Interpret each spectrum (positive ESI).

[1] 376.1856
116.0474 5 C8H6N+
116.0702 11 C5H10NO2+
164.0692 10 C9H10NO2+
233.1254 93
234.0627 4
234.1241 15 C12H16N3O2+
261.0359 12
261.0799 8
261.1208 100 C14H17N2O3+
262.0974 9 C16H12N3O+
262.1232 12
262.1385 15 C10H20N3O5+
267.0176 9
279.1389 30
280.1428 10
316.9312 9
317.0872 10
322.2051 6
353.0803 8
374.0640 11
376.1879 92 precursor
Annotation?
Likely formula C19H25N3O5 ([M+H]+, ion C19H26N3O5+). (p = 0.94). Retention 113 s.
Ranked candidates for C19H25N3O5 [M+H]+: Pro-Tyr-Pro, O=C(NC(Cc1ccc(O)cc1)C(=O)N1CCCC1C(=O)O)C1CCCN1 (0.34); NC(Cc1ccc(OC(=O)C2CCCN2)cc1)C(=O)OC(=O)C1CCCN1 (0.18); Tyr-Pro-Pro, NC(Cc1ccc(O)cc1)C(=O)N1CCCC1C(=O)N1CCCC1C(=O)O (0.03); none of these (0.45)

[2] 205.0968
146.0602 8 C9H8NO+ (loss of C2H5NO)
170.0587 4 C11H8NO+ (loss of H2O + NH3)
188.0704 100 C11H10NO2+ (loss of NH3)
189.0763 17
205.0965 35 precursor
What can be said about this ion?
Ion formula C11H13N2O2+; adduct and structure open. (p = 1.00). Retention 80 s.

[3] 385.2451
127.0885 6
155.0823 4 C7H11N2O2+
215.1394 100 C10H19N2O3+
216.1433 17
217.1178 12 C9H17N2O4+
254.1505 4
266.1241 4
268.1647 7 C13H22N3O3+
269.1689 4
272.1580 33 C12H22N3O4+
314.1721 6
367.2458 4
385.2448 84 precursor
Best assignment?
Likely formula C18H32N4O5 ([M+H]+, ion C18H33N4O5+). (p = 0.95). Retention 145 s.
Ranked candidates for C18H32N4O5 [M+H]+: CCC(C)C(N)C(=O)NCC(=O)N1CCCC1C(=O)NC(C(=O)O)C(C)C (in silico) (0.07); CC(C)CC(N)C(=O)NCC(=O)N1CCCC1C(=O)NC(C(=O)O)C(C)C (in silico) (0.06); none of these (0.87)

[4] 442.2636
100.0764 8 C5H10NO+
116.0378 6
197.1330 5 C15H17+
213.0858 10 C9H13N2O4+
213.1642 7 C16H21+
230.1135 100 C9H16N3O4+
231.0882 6
231.1183 22
244.1298 13 C10H18N3O4+
313.1447 7
361.0432 4
388.1591 5
394.1338 7
442.2602 10 precursor
Best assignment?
Likely formula C20H35N5O6 ([M+H]+, ion C20H36N5O6+). (p = 0.91). Retention 102 s.
Ranked candidates for C20H35N5O6 [M+H]+: CCC(C)C(N)C(=O)NC(C(=O)N1CCCC1C(=O)NC(CC(N)=O)C(=O)O)C(C)C (in silico) (0.08); CC(C)CC(N)C(=O)NC(C(=O)N1CCCC1C(=O)NC(CC(N)=O)C(=O)O)C(C)C (in silico) (0.04); none of these (0.88)

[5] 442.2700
116.0677 7
213.0848 6
230.1112 100
231.1161 15
233.1304 8
244.1308 27 C10H18N3O4+
283.1140 6 C14H19O6+
293.2854 8
326.1563 5
343.1314 4
347.1701 5 C17H23N4O4+ (loss of C3H13NO2)
355.0778 5
442.2762 6
Best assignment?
Likely formula C20H35N5O6 ([M+H]+, ion C20H36N5O6+). (p = 0.92). Retention 104 s.
Ranked candidates for C20H35N5O6 [M+H]+: CCC(C)C(N)C(=O)NC(C(=O)N1CCCC1C(=O)NC(CC(N)=O)C(=O)O)C(C)C (in silico) (0.08); CC(C)CC(N)C(=O)NC(C(=O)N1CCCC1C(=O)NC(CC(N)=O)C(=O)O)C(C)C (in silico) (0.04); none of these (0.88)

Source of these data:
Organism or sample type: Staphylococcus aureus
Acquired on: maXis
Run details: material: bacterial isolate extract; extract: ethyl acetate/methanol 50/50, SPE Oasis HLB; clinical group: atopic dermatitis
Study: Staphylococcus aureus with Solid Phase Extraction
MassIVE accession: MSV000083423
